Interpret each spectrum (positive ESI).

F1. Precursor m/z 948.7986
{"mz": [575.5192, 601.5400, 625.5336, 627.5406, 629.6484, 649.5223, 651.5633, 675.5243, 913.7898, 931.8001], "RelativeIntensity": [2352, 5386, 1792, 4814, 981, 2058, 1716, 1445, 721, 10000], "assignment": ["C41H67O+", "C36H73O6+", "", "", "", "", "", "", "", "C61H105NO5+•"]}
Ion formula C61H106NO6+; adduct and structure open. Likely class: Glycerolipids. Retention 1635 s.

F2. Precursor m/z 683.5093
{"mz": [146.9818, 460.4506, 478.4613, 500.4434, 559.4881, 624.4361, 683.5081], "RelativeIntensity": [1356, 226, 311, 10000, 289, 4512, 406], "assignment": ["C2H5NaO4P+", "", "", "C31H59NNaO2+ (C5H14NO4P lost)", "", "C33H64NNaO6P+ (C3H9N lost)", "C36H73N2NaO6P+ (precursor)"]}
C36H73N2NaO6P+; most likely C36H73N2O6P as [M+Na]+. No structure assigned. Retention 892 s.

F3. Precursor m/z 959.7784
{"mz": [869.8632, 874.7522, 877.7303, 891.7884, 899.1954, 899.8737, 901.7562, 940.9097, 941.9266, 942.8868], "RelativeIntensity": [1399, 10000, 1155, 719, 1130, 1818, 790, 1212, 1510, 793], "assignment": ["", "C57H98N2O4+•", "", "", "", "", "", "", "", ""]}
Ion formula C61H103N2O6+; adduct and structure open. Another ion of the same compound would help confirm this. Retention 1577 s.

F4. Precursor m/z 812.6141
{"mz": [124.9998, 146.9818, 184.0732, 185.0768, 606.5545, 607.5574, 628.5355, 629.5397, 752.5290], "RelativeIntensity": [344, 2063, 10000, 210, 773, 267, 1218, 464, 402], "assignment": ["", "", "C5H15NO4P+", "", "", "", "", "", ""]}
C46H87NO8P+; most likely C46H86NO8P as [M+H]+. No structure assigned. Likely class: Glycerophospholipids. Retention 1324 s.

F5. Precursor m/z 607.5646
{"mz": [95.0853, 97.1010, 109.1011, 111.1168, 123.1169, 137.1326, 151.1483, 249.2578, 267.2686, 607.5665], "RelativeIntensity": [2847, 1559, 2070, 986, 1378, 741, 263, 444, 1545, 10000], "assignment": ["C7H11+", "C7H13+", "C8H13+", "C8H15+", "C9H15+", "C10H17+", "C11H19+", "C18H33+", "C18H35O+", "C39H75O4+ (precursor)"]}
Ion formula C39H75O4+; adduct and structure open. Likely class: Glycerolipids. Retention 1499 s.

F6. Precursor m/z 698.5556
{"mz": [252.2686, 264.2685, 272.2584, 282.2788, 506.4926, 518.4930, 520.5082, 536.5032], "RelativeIntensity": [1852, 10000, 320, 874, 352, 1093, 527, 296], "assignment": ["C17H34N+", "C18H34N+", "", "C18H36NO+", "", "C34H64NO2+ (C6H12O6 lost)", "C34H66NO2+ (C6H10O6 lost)", ""]}
Level 3: HexCer 18:1;O2/16:1 | C40H75NO8 | [M+H]+. Retention 832 s.

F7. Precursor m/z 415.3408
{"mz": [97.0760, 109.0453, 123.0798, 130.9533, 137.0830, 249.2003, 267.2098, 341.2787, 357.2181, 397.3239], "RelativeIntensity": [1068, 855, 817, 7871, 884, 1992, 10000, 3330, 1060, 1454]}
Not annotated. Retention 666 s.

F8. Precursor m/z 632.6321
{"mz": [252.2686, 253.2720, 264.2685, 265.2719, 266.2734, 282.2789, 283.2824, 392.3886, 614.6235, 632.6347], "RelativeIntensity": [1147, 268, 10000, 2440, 329, 2020, 493, 409, 1490, 552], "assignment": ["C17H34N+", "", "C18H34N+", "", "", "C18H36NO+", "", "C26H50NO+", "C42H80NO+ (H2O lost)", "C42H82NO2+ (precursor)"]}
Ion formula C42H82NO2+; adduct and structure open. Likely class: Sphingolipids. Retention 1467 s.

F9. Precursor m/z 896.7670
{"mz": [95.0853, 109.1010, 121.1011, 123.1167, 133.1012, 135.1168, 245.2262, 263.2368, 337.2736, 599.5037], "RelativeIntensity": [1460, 1012, 630, 742, 472, 543, 556, 1650, 582, 10000], "assignment": ["C7H11+", "C8H13+", "C9H13+", "C9H15+", "C10H13+", "C10H15+", "C18H29+", "C18H31O+", "C21H37O3+", "C39H67O4+"]}
[M+NH4]+ of TG 54:6, C57H98O6 (rule-based lipid annotation). Retention 1609 s.

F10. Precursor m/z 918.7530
{"mz": [95.0853, 317.2086, 318.2119, 337.2736, 597.4880, 599.5037, 621.4877, 623.5018, 635.4644, 637.4796], "RelativeIntensity": [1620, 10000, 1846, 1886, 1621, 2842, 1469, 1237, 1637, 1359], "assignment": ["C7H11+", "", "", "C21H37O3+", "C39H65O4+", "C39H67O4+", "C41H65O4+", "C41H67O4+", "C41H63O5+", ""]}
triacylglycerol; TG 56:9; C59H96O6; [M+NH4]+. Retention 1575 s.

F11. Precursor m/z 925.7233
{"mz": [95.0853, 327.2302, 337.2737, 599.5043, 621.4855, 623.5034, 643.4680, 645.4854, 647.5016, 925.7261], "RelativeIntensity": [155, 193, 367, 978, 1333, 815, 187, 2286, 187, 10000], "assignment": ["C7H11+", "C20H32NaO2+", "C21H37O3+", "C39H67O4+", "", "C41H67O4+", "C41H64NaO4+", "", "", "C59H98NaO6+ (precursor)"]}
C59H98NaO6+; most likely C59H98O6 as [M+Na]+. No structure assigned. Retention 1601 s.

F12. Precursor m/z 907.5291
{"mz": [203.0526, 265.0084, 283.0187, 339.2891, 441.2370, 625.5187, 647.5002, 665.5116], "RelativeIntensity": [255, 387, 10000, 801, 229, 1276, 1686, 232], "assignment": ["", "", "C6H13NaO9P+", "C21H39O3+", "", "C41H69O4+", "", ""]}
C47H81NaO13P+; most likely C47H81O13P as [M+Na]+. No structure assigned. Retention 919 s.

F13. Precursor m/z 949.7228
{"mz": [95.0853, 327.2299, 337.2737, 599.5029, 621.4854, 623.5033, 645.4851, 647.5032, 669.4850, 949.7253], "RelativeIntensity": [181, 342, 549, 194, 252, 972, 2998, 365, 1396, 10000], "assignment": ["C7H11+", "C20H32NaO2+", "C21H37O3+", "", "", "C41H67O4+", "", "C43H67O4+", "", "C61H98NaO6+ (precursor)"]}
Best ion formula, uncertain: C61H98NaO6+. Retention 1592 s.

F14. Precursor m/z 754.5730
{"mz": [93.0696, 95.0853, 107.0854, 109.1011, 121.1010, 184.0734, 294.3155, 363.2893, 391.3207, 392.2925], "RelativeIntensity": [443, 800, 283, 421, 404, 513, 1069, 10000, 1541, 1882], "assignment": ["C7H9+", "C7H11+", "", "C8H13+", "C9H13+", "C5H15NO4P+", "C20H40N+", "C23H39O3+", "C25H43O3+", "C20H43NO4P+"]}
Ion formula C43H81NO7P+; adduct and structure open. Likely class: Glycerophospholipids. Retention 1349 s.

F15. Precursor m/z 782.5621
{"mz": [95.0854, 124.9998, 146.9818, 184.0733, 265.2530, 467.2539, 577.5196, 599.5016, 723.4939, 782.5676], "RelativeIntensity": [256, 357, 10000, 9585, 295, 573, 5078, 6143, 1438, 421], "assignment": ["", "", "C2H5NaO4P+", "", "", "C23H41NaO6P+", "C37H69O4+", "", "C39H73NaO8P+ (C3H9N lost)", "C42H82NNaO8P+ (precursor)"]}
Ion formula C42H82NNaO8P+; adduct and structure open. Likely class: Glycerophospholipids. Retention 1238 s.

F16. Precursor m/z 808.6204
{"mz": [91.0538, 105.0697, 119.0854, 121.1011, 129.0545, 133.1011, 203.1793, 350.3778, 361.2737, 448.3545], "RelativeIntensity": [951, 898, 1377, 871, 1110, 1115, 1857, 2452, 10000, 4421], "assignment": ["C7H7+", "C8H9+", "C9H11+", "C9H13+", "C6H9O3+", "C10H13+", "C15H23+", "C24H48N+", "C23H37O3+", "C24H51NO4P+"]}
Ion formula C47H87NO7P+; adduct and structure open. Likely class: Glycerophospholipids. Retention 1444 s.

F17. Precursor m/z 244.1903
{"mz": [95.0852, 97.1009, 107.0853, 111.0802, 121.1010, 163.1481, 181.1587, 198.1852, 227.1642, 244.1908], "RelativeIntensity": [845, 2676, 989, 777, 1685, 10000, 9839, 1427, 3345, 903], "assignment": ["C7H11+ (C6H15NO3 lost)", "C7H13+ (C6H13NO3 lost)", "C8H11+ (C5H15NO3 lost)", "C7H11O+ (C6H15NO2 lost)", "C9H13+ (C4H13NO3 lost)", "C12H19+ (CH7NO3 lost)", "C12H21O+ (CH5NO2 lost)", "C12H24NO+ (CH2O2 lost)", "C13H23O3+ (NH3 lost)", "C13H26NO3+ (precursor)"]}
Ion formula C13H26NO3+; adduct and structure open. Retention 627 s.

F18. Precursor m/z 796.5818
{"mz": [146.9818, 184.0733, 203.1793, 369.3365, 612.5687, 613.5729, 655.5658, 736.5614, 737.5657, 796.5732], "RelativeIntensity": [809, 10000, 867, 5073, 3528, 2130, 5225, 1266, 820, 1449], "assignment": ["", "C5H15NO4P+", "C15H23+", "C23H45O3+", "", "", "C43H75O4+ (C2H8NO4P lost)", "C43H79NO6P+ (C2H4O2 lost)", "", ""]}
Ion formula C45H83NO8P+; adduct and structure open. Likely class: Glycerophospholipids. Retention 1353 s.

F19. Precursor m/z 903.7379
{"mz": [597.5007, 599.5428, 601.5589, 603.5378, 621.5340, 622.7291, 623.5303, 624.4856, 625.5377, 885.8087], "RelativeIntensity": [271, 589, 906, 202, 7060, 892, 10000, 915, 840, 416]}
No annotation. Retention 1639 s.

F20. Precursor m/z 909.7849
{"mz": [95.0853, 265.2527, 603.5353, 605.5502, 607.5677, 625.5170, 627.5323, 629.5493, 653.5491, 909.7875], "RelativeIntensity": [107, 165, 958, 1300, 117, 1150, 1447, 118, 110, 10000], "assignment": ["C7H11+", "C18H33O+", "C39H71O4+", "C39H73O4+", "C39H75O4+", "C39H70NaO4+", "", "", "C41H74NaO4+", "C57H106NaO6+ (precursor)"]}
C57H106NaO6+; most likely C57H106O6 as [M+Na]+. No structure assigned. Likely class: Glycerolipids. Retention 1723 s.

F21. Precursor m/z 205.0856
{"mz": [107.0861, 121.1011, 145.1005, 149.0960, 187.1470], "RelativeIntensity": [3802, 4809, 4087, 10000, 7048], "assignment": ["C8H11+ (C4H2O3 lost)", "C9H13+ (C3O3 lost)", "", "C10H13O+ (C2O2 lost)", ""]}
Ion formula C12H13O3+; adduct and structure open. Retention 428 s.

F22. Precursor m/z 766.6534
{"mz": [252.2687, 264.2685, 265.2723, 282.2790, 340.3572, 588.6082, 604.6026], "RelativeIntensity": [1296, 10000, 215, 1202, 280, 455, 253], "assignment": ["C17H34N+", "C18H34N+", "", "C18H36NO+", "", "C40H78NO+ (C6H10O6 lost)", ""]}
Ion formula C46H88NO7+; adduct and structure open. Retention 1411 s.

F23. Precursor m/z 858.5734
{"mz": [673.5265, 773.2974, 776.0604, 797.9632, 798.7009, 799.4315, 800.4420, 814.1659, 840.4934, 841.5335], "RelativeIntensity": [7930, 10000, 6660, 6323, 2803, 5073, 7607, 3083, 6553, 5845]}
Unknown. Retention 878 s.

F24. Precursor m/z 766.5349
{"mz": [95.0853, 119.0854, 121.1011, 135.1169, 184.0732, 203.1793, 265.2526, 330.2788, 339.2893, 625.5190], "RelativeIntensity": [1019, 826, 697, 687, 10000, 1035, 895, 619, 5835, 8989], "assignment": ["C7H11+", "C9H11+", "C9H13+", "C10H15+", "C5H15NO4P+", "C15H23+", "C18H33O+", "C22H36NO+", "C21H39O3+", "C41H69O4+ (C2H8NO4P lost)"]}
Ion formula C43H77NO8P+; adduct and structure open. Likely class: Glycerophospholipids. Retention 1164 s.

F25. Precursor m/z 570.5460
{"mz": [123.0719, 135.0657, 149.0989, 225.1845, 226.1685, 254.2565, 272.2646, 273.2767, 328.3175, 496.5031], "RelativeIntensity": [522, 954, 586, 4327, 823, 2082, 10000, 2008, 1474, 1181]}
Unknown. Retention 973 s.

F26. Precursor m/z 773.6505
{"mz": [121.1010, 135.1168, 184.0731, 264.2685, 368.3882, 392.3885, 614.6232, 632.6337], "RelativeIntensity": [261, 256, 1005, 5713, 210, 2427, 10000, 4622], "assignment": ["", "", "C5H15NO4P+", "C18H34N+", "", "C26H50NO+", "C42H80NO+ (C2H10NO5P lost)", "C42H82NO2+ (C2H8NO4P lost)"]}
Ion formula C44H90N2O6P+; adduct and structure open. Retention 1462 s.

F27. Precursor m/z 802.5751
{"mz": [120.9661, 164.0083, 184.0733, 185.0769, 186.0776, 307.2995, 491.2532, 639.5714, 661.5535, 759.5303], "RelativeIntensity": [1243, 1660, 10000, 668, 372, 684, 978, 413, 1451, 2166], "assignment": ["", "", "C5H15NO4P+", "", "", "C21H39O+", "", "C43H75O3+ (C4H6NO4P lost)", "", "C45H76O7P+ (C2H5N lost)"]}
Formula only (level 4): ion C47H81NO7P+; adduct uncertain. Retention 1369 s.

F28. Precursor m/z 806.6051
{"mz": [95.0853, 119.0855, 133.1012, 184.0734, 322.3470, 361.2740, 387.2897, 415.3207, 420.3237, 446.3396], "RelativeIntensity": [925, 1088, 815, 1105, 1270, 2839, 10000, 927, 2100, 1250], "assignment": ["C7H11+", "C9H11+", "C10H13+", "C5H15NO4P+", "C22H44N+", "C23H37O3+", "C25H39O3+", "C27H43O3+", "C22H47NO4P+", "C24H49NO4P+"]}
Ion formula C47H85NO7P+; adduct and structure open. Likely class: Glycerophospholipids. Retention 1388 s.

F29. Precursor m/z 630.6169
{"mz": [250.2529, 262.2527, 264.2684, 280.2634, 368.3885], "RelativeIntensity": [1184, 10000, 720, 1904, 247], "assignment": ["C17H32N+", "C18H32N+", "C18H34N+", "C18H34NO+", ""]}
Ion formula C42H80NO2+; adduct and structure open. Likely class: Fatty Acyls. Retention 1475 s.

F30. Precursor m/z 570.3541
{"mz": [104.1068, 146.9818, 184.0732, 258.1096, 510.2668, 552.3448, 570.3555], "RelativeIntensity": [4502, 387, 10000, 272, 258, 862, 1510], "assignment": ["C5H14NO+", "", "C5H15NO4P+", "", "", "C30H51NO6P+ (H2O lost)", "C30H53NO7P+ (precursor)"]}
Lipid LPC 22:5 (C30H52NO7P, [M+H]+); chains and positions are not fixed. Retention 422 s.

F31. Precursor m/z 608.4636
{"mz": [104.1068, 184.0732, 258.1100, 425.3988, 590.4538, 608.4642], "RelativeIntensity": [4573, 10000, 295, 281, 1169, 2585], "assignment": ["C5H14NO+", "C5H15NO4P+", "", "", "C32H65NO6P+ (H2O lost)", "C32H67NO7P+ (precursor)"]}
LPC 24:0, C32H66NO7P, [M+H]+; lysophosphatidylcholine by its class-specific fragments. Retention 962 s.

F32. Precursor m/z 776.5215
{"mz": [124.9997, 146.9817, 184.0732, 185.0769, 186.0776, 285.2424, 489.2377, 571.4716, 593.4537, 717.4462], "RelativeIntensity": [359, 2949, 10000, 1805, 429, 513, 265, 1133, 6611, 1152], "assignment": ["", "C2H5NaO4P+", "", "", "", "C17H33O3+", "", "C37H63O4+", "", "C39H67NaO8P+ (C3H9N lost)"]}
Ion formula C42H76NNaO8P+; adduct and structure open. Likely class: Glycerophospholipids. Retention 1000 s.

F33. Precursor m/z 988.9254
{"mz": [95.0853, 97.1010, 109.1010, 121.1011, 123.1169, 135.1171, 265.2527, 603.5344, 689.6436, 691.6616], "RelativeIntensity": [1130, 682, 703, 741, 455, 500, 1527, 5908, 10000, 553], "assignment": ["C7H11+", "C7H13+", "C8H13+", "C9H13+", "C9H15+", "C10H15+", "C18H33O+", "C39H71O4+", "C45H85O4+", "C45H87O4+"]}
Level 3: TG 60:2 | C63H118O6 | [M+NH4]+. Only the total of carbons and double bonds is known. Retention 1848 s.

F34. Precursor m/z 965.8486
{"mz": [575.5031, 597.4854, 603.5344, 625.5164, 661.6128, 662.6160, 683.5946, 684.5978, 709.6100, 965.8513], "RelativeIntensity": [166, 222, 667, 920, 1098, 220, 1215, 234, 195, 10000], "assignment": ["C37H67O4+", "C37H66NaO4+", "C39H71O4+", "C39H70NaO4+", "C43H81O4+", "", "", "", "C45H82NaO4+", "C61H114NaO6+ (precursor)"]}
Best ion formula, uncertain: C61H114NaO6+. Retention 1799 s.

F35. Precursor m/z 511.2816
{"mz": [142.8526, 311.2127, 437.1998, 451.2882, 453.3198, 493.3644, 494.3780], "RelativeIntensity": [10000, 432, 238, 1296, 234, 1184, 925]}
Unassigned. Retention 589 s.

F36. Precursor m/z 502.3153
{"mz": [119.0855, 129.0547, 135.0804, 147.0651, 264.2690, 281.1386, 415.2107], "RelativeIntensity": [10000, 299, 2551, 295, 615, 374, 294], "assignment": ["C9H11+", "", "C9H11O+", "", "C18H34N+", "", ""]}
Formula only (level 4): ion C29H44NO6+; adduct uncertain. Retention 247 s.

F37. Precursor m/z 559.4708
{"mz": [279.2316, 291.2317, 305.2472, 319.2627, 333.2777, 403.3571, 417.3728, 447.3467, 541.4615, 559.4720], "RelativeIntensity": [476, 1155, 899, 553, 406, 428, 468, 606, 1282, 10000], "assignment": ["C18H31O2+", "C19H31O2+", "C20H33O2+", "C21H35O2+", "C22H37O2+", "C27H47O2+ (C9H16O2 lost)", "C28H49O2+ (C8H14O2 lost)", "C28H47O4+ (C8H16 lost)", "C36H61O3+ (H2O lost)", "C36H63O4+ (precursor)"]}
Ion formula C36H63O4+; adduct and structure open. Likely class: Fatty Acyls. Retention 784 s.

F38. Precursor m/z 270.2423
{"mz": [95.0852, 109.1010, 128.9536, 158.1538, 175.1479, 193.1585, 211.1691, 228.1958, 229.9239, 270.2439], "RelativeIntensity": [2358, 3055, 3486, 2509, 7553, 5580, 3279, 3075, 2022, 10000], "assignment": ["C7H11+ (C9H21NO2 lost)", "C8H13+ (C8H19NO2 lost)", "", "C9H20NO+ (C7H12O lost)", "C13H19+ (C3H13NO2 lost)", "C13H21O+ (C3H11NO lost)", "C13H23O2+ (C3H9N lost)", "C13H26NO2+ (C3H6 lost)", "", "C16H32NO2+ (precursor)"]}
Ion formula C16H32NO2+; adduct and structure open. Retention 598 s.

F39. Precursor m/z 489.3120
{"mz": [321.1252, 377.1875, 433.2501, 489.3127], "RelativeIntensity": [1954, 10000, 2598, 201], "assignment": ["C17H22O4P+ (C12H24 lost)", "C21H30O4P+ (C8H16 lost)", "C25H38O4P+ (C4H8 lost)", "C29H46O4P+ (precursor)"]}
C29H46O4P+; most likely C29H45O4P as [M+H]+. No structure assigned. Retention 770 s.
Structure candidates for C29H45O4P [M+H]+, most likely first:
bis(2,4-ditert-butylphenyl) methyl phosphate, COP(=O)(Oc1ccc(C(C)(C)C)cc1C(C)(C)C)Oc1ccc(C(C)(C)C)cc1C(C)(C)C 0.37
something else 0.63

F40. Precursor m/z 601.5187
{"mz": [93.0695, 95.0852, 97.1009, 107.0853, 109.1009, 121.1011, 123.1166, 163.1481, 239.2367, 601.5188], "RelativeIntensity": [2339, 3818, 1069, 1823, 2201, 1962, 1367, 1818, 1247, 10000], "assignment": ["C7H9+", "C7H11+", "C7H13+", "C8H11+", "C8H13+", "C9H13+", "C9H15+", "C12H19+", "C16H31O+", "C39H69O4+ (precursor)"]}
C39H69O4+; most likely C39H70O5 as [M+H-H2O]+. No structure assigned. Likely class: Glycerolipids. Retention 956 s.

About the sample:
Organism: Homo sapiens
Mass spectrometer: LTQ Velos ETD
Material: blood plasma
Method: LC-MS/MS lipidomics positive mode
Clinical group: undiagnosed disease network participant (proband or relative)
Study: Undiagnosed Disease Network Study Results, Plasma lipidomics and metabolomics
